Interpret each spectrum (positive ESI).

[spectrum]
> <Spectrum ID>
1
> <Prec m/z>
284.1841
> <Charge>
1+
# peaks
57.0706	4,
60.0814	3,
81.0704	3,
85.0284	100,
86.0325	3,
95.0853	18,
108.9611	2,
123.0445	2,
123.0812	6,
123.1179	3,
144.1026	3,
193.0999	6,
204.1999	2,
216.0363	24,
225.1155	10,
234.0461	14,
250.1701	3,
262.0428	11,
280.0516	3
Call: The ion is C15H26NO4+. Likely class: Fatty Acyls. Retention 136 s.
Peak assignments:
- 85.0284 = C4H5O2+ loss of C11H21NO2
- 95.0853 = C7H11+ loss of C8H15NO4
- 123.0812 = C8H11O+ loss of C7H15NO3

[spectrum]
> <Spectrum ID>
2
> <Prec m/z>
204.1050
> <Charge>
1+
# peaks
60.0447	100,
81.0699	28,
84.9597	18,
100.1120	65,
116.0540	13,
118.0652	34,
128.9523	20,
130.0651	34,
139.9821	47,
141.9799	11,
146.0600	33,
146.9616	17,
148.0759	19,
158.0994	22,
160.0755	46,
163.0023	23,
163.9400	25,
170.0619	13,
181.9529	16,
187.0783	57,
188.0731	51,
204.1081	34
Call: Ion C9H18NO2S+, likely [M+H]+ of C9H17NO2S; structure open. Likely class: Carboxylic acids and derivatives. Retention 137 s.
Peak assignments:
- 60.0447 = C2H6NO+ loss of C7H12OS
- 81.0699 = C6H9+ loss of C3H9NO2S
- 100.1120 = C6H14N+ loss of C3H4O2S
- 118.0652 = C8H8N+ loss of CH10O2S
- 158.0994 = C8H16NS+ loss of CH2O2
- 187.0783 = C9H15O2S+ loss of NH3
- 188.0731 = C8H14NO2S+ loss of CH4
Possible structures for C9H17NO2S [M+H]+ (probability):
- 2-pentyl-1,3-thiazolidine-4-carboxylic acid, CCCCCC1NC(C(=O)O)CS1 0.47
- 2-pentan-2-yl-1,3-thiazolidine-4-carboxylic acid, CCCC(C)C1NC(C(=O)O)CS1 0.08
- none of these 0.45

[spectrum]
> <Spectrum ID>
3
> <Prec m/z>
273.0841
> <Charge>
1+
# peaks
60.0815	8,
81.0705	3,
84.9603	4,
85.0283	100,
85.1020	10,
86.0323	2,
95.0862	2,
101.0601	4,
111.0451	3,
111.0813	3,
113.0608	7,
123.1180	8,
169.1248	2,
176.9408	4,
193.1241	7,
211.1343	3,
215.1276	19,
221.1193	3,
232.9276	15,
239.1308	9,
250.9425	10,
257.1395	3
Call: Ion C12H14N2NaO4+, likely [M+Na]+ of C12H14N2O4; structure open. Likely class: Carboxylic acids and derivatives. Another ion of the same compound would help confirm this. Retention 149 s.
Peak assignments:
- 60.0815 = C3H10N+
- 85.0283 = C4H5O2+ loss of C8H9N2NaO2

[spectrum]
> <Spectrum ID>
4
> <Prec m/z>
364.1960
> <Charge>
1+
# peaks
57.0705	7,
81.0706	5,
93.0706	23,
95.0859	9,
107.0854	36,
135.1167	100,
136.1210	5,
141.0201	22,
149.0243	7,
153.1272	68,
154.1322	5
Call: The ion is C16H30NO8+. Retention 159 s.
Peak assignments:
- 57.0705 = C4H9+
- 81.0706 = C6H9+
- 93.0706 = C7H9+
- 95.0859 = C7H11+
- 107.0854 = C8H11+
- 135.1167 = C10H15+
- 153.1272 = C10H17O+

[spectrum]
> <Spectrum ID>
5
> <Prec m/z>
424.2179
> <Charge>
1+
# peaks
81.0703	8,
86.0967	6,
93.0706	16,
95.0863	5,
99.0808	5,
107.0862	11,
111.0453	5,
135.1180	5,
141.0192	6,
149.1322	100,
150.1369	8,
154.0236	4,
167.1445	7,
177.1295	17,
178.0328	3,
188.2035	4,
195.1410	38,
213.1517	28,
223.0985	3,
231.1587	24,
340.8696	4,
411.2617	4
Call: The ion is C18H34NO10+. Retention 163 s.
Peak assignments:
- 81.0703 = C6H9+
- 93.0706 = C7H9+
- 95.0863 = C7H11+
- 99.0808 = C6H11O+
- 107.0862 = C8H11+
- 149.1322 = C11H17+
- 213.1517 = C15H19N+•
- 231.1587 = C12H23O4+ loss of C6H11NO6

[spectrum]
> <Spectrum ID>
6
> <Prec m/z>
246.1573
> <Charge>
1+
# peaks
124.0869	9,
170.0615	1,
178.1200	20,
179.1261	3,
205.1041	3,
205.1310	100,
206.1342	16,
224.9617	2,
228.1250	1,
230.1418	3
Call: The ion is C12H21N3NaO+. Another ion of the same compound would help confirm this. Retention 169 s.
Peak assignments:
- 124.0869 = C6H10N3+ loss of C6H11NaO
- 178.1200 = C9H17NNaO+ loss of C3H4N2
- 205.1310 = C10H18N2NaO+ loss of C2H3N

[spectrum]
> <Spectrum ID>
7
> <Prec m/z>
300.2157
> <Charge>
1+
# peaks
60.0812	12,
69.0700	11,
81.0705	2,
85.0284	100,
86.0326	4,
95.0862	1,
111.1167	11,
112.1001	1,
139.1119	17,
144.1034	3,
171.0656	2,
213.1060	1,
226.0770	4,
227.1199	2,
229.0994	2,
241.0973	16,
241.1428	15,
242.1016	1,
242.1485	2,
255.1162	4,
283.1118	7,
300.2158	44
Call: acylcarnitine; CAR 9:1; C16H29NO4; [M+H]+. Retention 177 s.
Peak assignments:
- 60.0812 = C3H10N+
- 69.0700 = C5H9+
- 85.0284 = C4H5O2+
- 111.1167 = C8H15+ loss of C8H15NO4
- 139.1119 = C9H15O+ loss of C7H15NO3
- 241.1428 = C13H21O4+ loss of C3H9N
- 300.2158 = precursor

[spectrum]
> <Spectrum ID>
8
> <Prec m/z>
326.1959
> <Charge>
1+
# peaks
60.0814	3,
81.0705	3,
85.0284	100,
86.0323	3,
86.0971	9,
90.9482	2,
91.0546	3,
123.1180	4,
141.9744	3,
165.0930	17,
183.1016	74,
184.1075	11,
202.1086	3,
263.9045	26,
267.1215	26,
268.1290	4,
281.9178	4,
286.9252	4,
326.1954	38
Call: Lipid: CAR 10:3;O (C17H27NO5, [M+H]+). Only the carbons, unsaturation and extra oxygens of the chain are known. Retention 192 s.
Peak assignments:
- 85.0284 = C4H5O2+
- 86.0971 = C5H12N+
- 183.1016 = C10H15O3+ loss of C7H13NO2
- 267.1215 = C14H19O5+ loss of C3H9N
- 326.1954 = precursor

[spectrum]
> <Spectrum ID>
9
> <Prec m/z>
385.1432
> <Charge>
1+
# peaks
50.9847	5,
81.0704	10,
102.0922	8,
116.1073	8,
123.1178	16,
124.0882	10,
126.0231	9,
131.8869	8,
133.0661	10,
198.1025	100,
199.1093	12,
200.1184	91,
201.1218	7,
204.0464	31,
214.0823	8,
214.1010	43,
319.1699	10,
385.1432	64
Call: Ion C18H21N6O2S+, likely [M+H]+ of C18H20N6O2S; structure open. Likely class: Benzene and substituted derivatives. Retention 210 s.
Peak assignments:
- 81.0704 = C6H9+
- 102.0922 = C5H12NO+
- 116.1073 = C6H14NO+
- 199.1093 = C12H13N3+•
- 200.1184 = C12H14N3+ loss of C6H7N3O2S
- 214.1010 = C9H16N3OS+ loss of C9H5N3O
- 385.1432 = precursor
Possible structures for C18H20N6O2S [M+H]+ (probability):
- Cc1cc(C)nc(Nc2ccc(S(=O)(=O)Nc3nc(C)cc(C)n3)cc2)n1 (in silico) 0.23
- none of these 0.77

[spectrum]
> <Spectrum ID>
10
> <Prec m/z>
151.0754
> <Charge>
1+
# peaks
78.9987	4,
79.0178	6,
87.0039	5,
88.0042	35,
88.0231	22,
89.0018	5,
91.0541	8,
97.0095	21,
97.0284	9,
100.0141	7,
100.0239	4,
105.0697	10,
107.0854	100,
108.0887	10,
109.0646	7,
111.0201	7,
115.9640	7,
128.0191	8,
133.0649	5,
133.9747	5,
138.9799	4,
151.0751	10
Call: Ion C9H11O2+, likely [M+H]+ of C9H10O2; structure open. Likely class: Benzene and substituted derivatives. Retention 210 s.
Peak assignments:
- 79.0178 = C5H3O+ loss of C4H8O
- 91.0541 = C7H7+ loss of C2H4O2
- 97.0284 = C5H5O2+ loss of C4H6
- 105.0697 = C8H9+ loss of CH2O2
- 107.0854 = C8H11+ loss of CO2
- 109.0646 = C7H9O+ loss of C2H2O
- 133.0649 = C9H9O+ loss of H2O
- 151.0751 = precursor
Possible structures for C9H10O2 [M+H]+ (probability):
- 3,4-Dimethylbenzoic acid, Cc1ccc(C(=O)O)cc1C 0.21
- 2,3-dimethylbenzoic acid, Cc1cccc(C(=O)O)c1C 0.08
- 3,5-dimethylbenzoic acid, Cc1cc(C)cc(C(=O)O)c1 0.08
- 2,4-dimethylbenzoic acid, Cc1ccc(C(=O)O)c(C)c1 0.05
- none of these 0.58

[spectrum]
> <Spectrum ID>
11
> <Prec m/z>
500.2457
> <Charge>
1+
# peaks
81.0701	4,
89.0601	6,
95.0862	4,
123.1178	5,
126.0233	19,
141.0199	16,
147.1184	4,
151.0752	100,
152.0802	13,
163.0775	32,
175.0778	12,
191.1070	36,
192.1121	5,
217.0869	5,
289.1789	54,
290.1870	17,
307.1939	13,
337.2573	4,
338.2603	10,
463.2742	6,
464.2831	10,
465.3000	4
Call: Ion C24H38NO10+, likely [M+NH4]+ of C24H34O10; structure open. Retention 216 s.
Peak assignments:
- 81.0701 = C6H9+
- 89.0601 = C4H9O2+
- 95.0862 = C7H11+
- 151.0752 = C9H11O2+
- 191.1070 = C12H15O2+
- 217.0869 = C13H13O3+
- 289.1789 = C18H25O3+
- 290.1870 = C18H26O3+•
- 307.1939 = C21H25NO+•

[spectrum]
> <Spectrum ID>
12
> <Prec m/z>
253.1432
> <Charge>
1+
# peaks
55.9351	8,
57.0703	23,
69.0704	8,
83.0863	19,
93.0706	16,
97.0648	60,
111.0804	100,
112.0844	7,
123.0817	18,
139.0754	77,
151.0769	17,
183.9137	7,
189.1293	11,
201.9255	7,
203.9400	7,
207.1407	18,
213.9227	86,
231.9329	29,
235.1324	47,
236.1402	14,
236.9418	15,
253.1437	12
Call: Ion C14H21O4+, likely [M+H]+ of C14H20O4; structure open. Retention 217 s.
Peak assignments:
- 57.0703 = C4H9+ loss of C10H12O4
- 69.0704 = C5H9+ loss of C9H12O4
- 83.0863 = C6H11+ loss of C8H10O4
- 93.0706 = C7H9+ loss of C7H12O4
- 97.0648 = C6H9O+ loss of C8H12O3
- 111.0804 = C7H11O+ loss of C7H10O3
- 139.0754 = C8H11O2+ loss of C6H10O2
- 235.1324 = C14H19O3+ loss of H2O
- 236.1402 = C14H20O3+•
- 253.1437 = precursor

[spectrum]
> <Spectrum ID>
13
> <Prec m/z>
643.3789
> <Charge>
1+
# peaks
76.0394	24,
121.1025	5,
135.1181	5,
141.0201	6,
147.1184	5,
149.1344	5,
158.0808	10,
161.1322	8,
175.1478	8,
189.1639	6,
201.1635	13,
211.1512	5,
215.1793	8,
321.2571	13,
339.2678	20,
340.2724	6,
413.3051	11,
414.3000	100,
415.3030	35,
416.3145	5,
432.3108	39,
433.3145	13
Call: Ion C32H55N2O11+, likely [M+NH4]+ of C32H51NO11; structure open. Retention 232 s.
Peak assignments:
- 76.0394 = C2H6NO2+
- 158.0808 = C7H12NO3+
- 161.1322 = C12H17+
- 175.1478 = C13H19+
- 189.1639 = C14H21+
- 201.1635 = C15H21+
- 215.1793 = C16H23+
- 321.2571 = C24H33+
- 339.2678 = C24H35O+
- 413.3051 = C27H41O3+
- 414.3000 = C26H40NO3+
- 416.3145 = C26H42NO3+
- 432.3108 = C26H42NO4+
Possible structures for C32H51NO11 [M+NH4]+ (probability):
- Glycochenodeoxycholic acid 3-glucuronide, CC(CCC(=O)NCC(=O)O)C1CCC2C3C(O)CC4CC(OC5OC(C(=O)O)C(O)C(O)C5O)CCC4(C)C3CCC12C 0.30
- none of these 0.70

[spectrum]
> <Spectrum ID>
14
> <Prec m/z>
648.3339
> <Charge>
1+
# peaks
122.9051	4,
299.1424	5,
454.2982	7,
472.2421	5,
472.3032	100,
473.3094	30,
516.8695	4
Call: Ion C32H51NNaO11+, likely [M+Na]+ of C32H51NO11; structure open. Retention 232 s.
Peak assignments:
- 299.1424 = C22H19O+
- 454.2982 = C21H44NO9+ loss of C11H7NaO2
- 472.3032 = C26H43NNaO5+ loss of C6H8O6
Possible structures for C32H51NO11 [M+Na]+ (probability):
- Glycochenodeoxycholic acid 3-glucuronide, CC(CCC(=O)NCC(=O)O)C1CCC2C3C(O)CC4CC(OC5OC(C(=O)O)C(O)C(O)C5O)CCC4(C)C3CCC12C 0.14
- CC(CCC(=O)NCC(=O)O)C1CCC2C3CCC4CC(OC5OC(C(=O)O)C(O)C(O)C5O)CCC4(C)C3CC(O)C12C (in silico) 0.10
- none of these 0.76

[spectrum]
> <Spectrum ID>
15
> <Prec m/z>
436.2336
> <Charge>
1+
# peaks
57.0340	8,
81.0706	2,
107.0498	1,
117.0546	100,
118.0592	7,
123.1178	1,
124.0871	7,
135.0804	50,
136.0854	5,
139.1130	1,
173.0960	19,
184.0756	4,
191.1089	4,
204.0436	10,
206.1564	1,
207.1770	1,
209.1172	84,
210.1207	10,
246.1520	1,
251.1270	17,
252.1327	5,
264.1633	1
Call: Ion C23H34NO7+, likely [M+NH4]+ of C23H30O7; structure open. Likely class: Benzene and substituted derivatives. Retention 233 s.
Peak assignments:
- 57.0340 = C3H5O+
- 117.0546 = C5H9O3+
- 135.0804 = C9H11O+
- 173.0960 = C12H13O+
- 209.1172 = C12H17O3+
- 251.1270 = C14H19O4+ loss of C9H15NO3
Possible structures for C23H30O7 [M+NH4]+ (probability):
- CC(=O)OCC(O)COc1ccc(C(C)(C)c2ccc(OCC(O)CO)cc2)cc1 (in silico) 0.20
- CC(=O)OC(CO)COc1ccc(C(C)(C)c2ccc(OCC(O)CO)cc2)cc1 (in silico) 0.04
- none of these 0.76

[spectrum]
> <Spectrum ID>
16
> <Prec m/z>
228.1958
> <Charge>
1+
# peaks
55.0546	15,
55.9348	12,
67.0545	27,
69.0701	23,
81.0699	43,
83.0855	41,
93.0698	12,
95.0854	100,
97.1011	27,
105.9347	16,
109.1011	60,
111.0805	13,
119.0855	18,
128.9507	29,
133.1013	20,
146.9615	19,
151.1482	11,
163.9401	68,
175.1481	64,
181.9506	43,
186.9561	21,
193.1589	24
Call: The ion is C13H26NO2+. Retention 237 s.
Peak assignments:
- 55.0546 = C4H7+ loss of C9H19NO2
- 67.0545 = C5H7+ loss of C8H19NO2
- 69.0701 = C5H9+ loss of C8H17NO2
- 81.0699 = C6H9+ loss of C7H17NO2
- 83.0855 = C6H11+ loss of C7H15NO2
- 93.0698 = C7H9+ loss of C6H17NO2
- 95.0854 = C7H11+ loss of C6H15NO2
- 97.1011 = C7H13+ loss of C6H13NO2
- 109.1011 = C8H13+ loss of C5H13NO2
- 111.0805 = C7H11O+ loss of C6H15NO
- 119.0855 = C9H11+ loss of C4H15NO2
- 133.1013 = C10H13+ loss of C3H13NO2
- 151.1482 = C11H19+ loss of C2H7NO2
- 175.1481 = C13H19+ loss of 2 H2O + NH3
- 193.1589 = C13H21O+ loss of H2O + NH3

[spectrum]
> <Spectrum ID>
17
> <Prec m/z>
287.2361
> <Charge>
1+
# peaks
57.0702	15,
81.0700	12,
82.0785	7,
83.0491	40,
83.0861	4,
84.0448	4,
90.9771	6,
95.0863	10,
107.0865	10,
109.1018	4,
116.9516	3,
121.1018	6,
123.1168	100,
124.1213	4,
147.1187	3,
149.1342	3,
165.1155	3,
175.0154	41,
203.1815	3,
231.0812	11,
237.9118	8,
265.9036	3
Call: The ion is C20H31O+. Likely class: Prenol lipids. Retention 241 s.
Peak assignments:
- 57.0702 = C4H9+
- 81.0700 = C6H9+
- 83.0491 = C5H7O+
- 83.0861 = C6H11+
- 95.0863 = C7H11+ loss of C13H20O
- 109.1018 = C8H13+ loss of C12H18O
- 121.1018 = C9H13+ loss of C11H18O
- 123.1168 = C9H15+ loss of C11H16O
Possible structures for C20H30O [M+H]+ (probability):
- Kaurenal, C=C1CC23CCC4C(C)(C=O)CCCC4(C)C2CCC1C3 0.23
- Lobophytumin A, C=C1C=CC(C(C)CC(=O)C=C(C)C)CCC(C)=CCC1 0.05
- CC(C=CC=C(C)CCC1=C(C)CCCC1(C)C)=CC=O 0.04
- none of these 0.68

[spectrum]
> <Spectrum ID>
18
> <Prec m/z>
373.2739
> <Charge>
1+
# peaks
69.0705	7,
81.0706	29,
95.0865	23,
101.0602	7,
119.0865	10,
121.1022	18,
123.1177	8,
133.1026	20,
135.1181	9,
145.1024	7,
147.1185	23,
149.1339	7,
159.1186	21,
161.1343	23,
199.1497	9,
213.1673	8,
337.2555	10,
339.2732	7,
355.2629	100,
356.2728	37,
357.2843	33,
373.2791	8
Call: The ion is C24H37O3+. Likely class: Steroids and steroid derivatives. Retention 259 s.
Peak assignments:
- 69.0705 = C5H9+
- 81.0706 = C6H9+
- 95.0865 = C7H11+
- 101.0602 = C5H9O2+
- 123.1177 = C9H15+
- 355.2629 = C24H35O2+ loss of H2O
- 356.2728 = C24H36O2+•
Possible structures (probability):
- Muricholic acid, CC(CCC(=O)O)C1CCC2C3C(O)C(O)C4CC(O)CCC4(C)C3CCC12C as [M+H-2H2O]+ 0.08
- 3a,7k-chenodeoxy-cholic-acid, CC(CCC(=O)O)C1CCC2C3C(=O)CC4CC(O)CCC4(C)C3CCC12C as [M+H-H2O]+ 0.07
- none of these 0.85

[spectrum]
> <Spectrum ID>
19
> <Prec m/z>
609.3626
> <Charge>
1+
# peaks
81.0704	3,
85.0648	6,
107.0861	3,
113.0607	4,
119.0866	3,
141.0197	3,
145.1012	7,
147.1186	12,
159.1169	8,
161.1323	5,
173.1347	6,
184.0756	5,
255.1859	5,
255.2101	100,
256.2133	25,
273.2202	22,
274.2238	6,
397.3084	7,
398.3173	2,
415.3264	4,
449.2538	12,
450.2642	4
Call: Ion C33H53O10+, likely [M+H]+ of C33H52O10; structure open. Likely class: Steroids and steroid derivatives. Retention 287 s.
Peak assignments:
- 85.0648 = C5H9O+
- 145.1012 = C11H13+
- 159.1169 = C12H15+
- 161.1323 = C12H17+
- 255.2101 = C19H27+
- 273.2202 = C19H29O+
- 397.3084 = C27H41O2+
- 449.2538 = C25H37O7+ loss of C8H16O3

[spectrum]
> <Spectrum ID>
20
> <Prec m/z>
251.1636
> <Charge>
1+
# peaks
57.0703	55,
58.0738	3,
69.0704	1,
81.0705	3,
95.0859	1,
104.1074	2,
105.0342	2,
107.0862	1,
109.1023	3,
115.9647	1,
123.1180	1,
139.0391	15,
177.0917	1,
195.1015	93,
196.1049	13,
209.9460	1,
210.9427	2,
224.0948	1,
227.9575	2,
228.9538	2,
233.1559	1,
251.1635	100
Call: The ion is C15H23O3+. Likely class: Benzene and substituted derivatives. Retention 288 s.
Peak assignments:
- 57.0703 = C4H9+ loss of C11H14O3
- 139.0391 = C7H7O3+ loss of C8H16
- 195.1015 = C11H15O3+ loss of C4H8
- 251.1635 = precursor

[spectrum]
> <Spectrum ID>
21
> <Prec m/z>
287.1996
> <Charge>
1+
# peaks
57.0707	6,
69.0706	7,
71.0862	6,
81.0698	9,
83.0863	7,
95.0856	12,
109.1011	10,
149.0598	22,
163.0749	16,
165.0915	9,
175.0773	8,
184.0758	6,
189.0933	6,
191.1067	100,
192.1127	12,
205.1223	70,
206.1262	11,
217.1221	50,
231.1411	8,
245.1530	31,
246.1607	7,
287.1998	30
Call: The ion is C19H27O2+. Likely class: Prenol lipids. Retention 291 s.
Peak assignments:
- 57.0707 = C4H9+
- 69.0706 = C5H9+
- 71.0862 = C5H11+
- 81.0698 = C6H9+
- 83.0863 = C6H11+
- 95.0856 = C7H11+ loss of C12H16O2
- 109.1011 = C8H13+ loss of C11H14O2
- 149.0598 = C9H9O2+ loss of C10H18
- 163.0749 = C10H11O2+ loss of C9H16
- 165.0915 = C10H13O2+ loss of C9H14
- 191.1067 = C12H15O2+ loss of C7H12
- 205.1223 = C13H17O2+ loss of C6H10
- 217.1221 = C14H17O2+ loss of C5H10
- 245.1530 = C16H21O2+ loss of C3H6
- 287.1998 = precursor

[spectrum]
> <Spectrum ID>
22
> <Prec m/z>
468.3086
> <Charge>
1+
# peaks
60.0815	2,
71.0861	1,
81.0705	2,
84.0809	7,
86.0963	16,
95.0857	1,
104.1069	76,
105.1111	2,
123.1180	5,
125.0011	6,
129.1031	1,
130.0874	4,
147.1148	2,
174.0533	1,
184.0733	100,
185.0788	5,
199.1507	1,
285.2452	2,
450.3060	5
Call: [M+H]+ of LPC 14:0, C22H46NO7P (rule-based lipid annotation). Retention 296 s.
Peak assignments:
- 84.0809 = C5H10N+
- 86.0963 = C5H12N+
- 104.1069 = C5H14NO+
- 184.0733 = C5H15NO4P+

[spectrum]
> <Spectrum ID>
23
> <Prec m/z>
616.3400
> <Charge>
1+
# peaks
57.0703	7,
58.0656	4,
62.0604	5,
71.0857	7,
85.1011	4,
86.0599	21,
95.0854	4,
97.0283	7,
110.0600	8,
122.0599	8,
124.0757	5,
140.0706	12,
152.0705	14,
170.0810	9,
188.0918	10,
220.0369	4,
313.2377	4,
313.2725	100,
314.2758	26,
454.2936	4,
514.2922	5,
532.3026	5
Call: Ion C27H55NO12P+, likely [M+H]+ of C27H54NO12P; structure open. Retention 300 s.
Peak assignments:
- 57.0703 = C4H9+
- 58.0656 = C3H8N+
- 62.0604 = C2H8NO+
- 71.0857 = C5H11+
- 85.1011 = C6H13+
- 86.0599 = C4H8NO+
- 95.0854 = C7H11+
- 97.0283 = C5H5O2+
- 110.0600 = C6H8NO+
- 122.0599 = C7H8NO+
- 124.0757 = C7H10NO+
- 140.0706 = C7H10NO2+
- 152.0705 = C8H10NO2+
- 170.0810 = C8H12NO3+
- 188.0918 = C8H14NO4+
- 220.0369 = C7H11NO5P+
- 313.2377 = C18H33O4+
- 313.2725 = C19H37O3+
- 454.2936 = C21H45NO7P+ loss of C6H10O5
- 514.2922 = C26H45NO7P+ loss of CH10O5
- 532.3026 = C26H47NO8P+ loss of CH8O4

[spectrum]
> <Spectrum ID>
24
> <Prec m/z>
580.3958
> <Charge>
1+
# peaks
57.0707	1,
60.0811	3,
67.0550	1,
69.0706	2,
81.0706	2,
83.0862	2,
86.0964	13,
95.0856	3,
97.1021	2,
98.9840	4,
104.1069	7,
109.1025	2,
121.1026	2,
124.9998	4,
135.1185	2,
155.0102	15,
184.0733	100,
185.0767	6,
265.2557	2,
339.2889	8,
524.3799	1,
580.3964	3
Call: The ion is C29H59NO8P+. Likely class: Glycerophospholipids. Retention 319 s.
Peak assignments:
- 86.0964 = C5H12N+
- 98.9840 = H4O4P+
- 104.1069 = C5H14NO+
- 124.9998 = C2H6O4P+
- 155.0102 = C3H8O5P+
- 184.0733 = C5H15NO4P+
- 339.2889 = C21H39O3+
- 580.3964 = precursor

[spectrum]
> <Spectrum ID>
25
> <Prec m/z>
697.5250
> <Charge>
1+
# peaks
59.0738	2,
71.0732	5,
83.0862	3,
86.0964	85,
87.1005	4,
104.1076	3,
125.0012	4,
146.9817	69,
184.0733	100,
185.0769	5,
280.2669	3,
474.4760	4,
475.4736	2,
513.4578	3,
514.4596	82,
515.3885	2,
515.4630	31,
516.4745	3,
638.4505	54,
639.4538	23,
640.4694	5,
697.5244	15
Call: The ion is C37H75N2NaO6P+. Retention 325 s.
Peak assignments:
- 86.0964 = C5H12N+
- 146.9817 = C2H5NaO4P+
- 638.4505 = C34H66NNaO6P+ loss of C3H9N
- 640.4694 = C34H68NNaO6P+ loss of C3H7N
- 697.5244 = precursor

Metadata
Organism or sample type: Homo sapiens
Acquired on: Q Exactive
Preparation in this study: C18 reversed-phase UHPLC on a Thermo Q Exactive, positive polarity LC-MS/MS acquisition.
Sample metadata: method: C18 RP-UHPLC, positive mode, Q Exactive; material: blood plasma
Project: ONR HumanStudy
MassIVE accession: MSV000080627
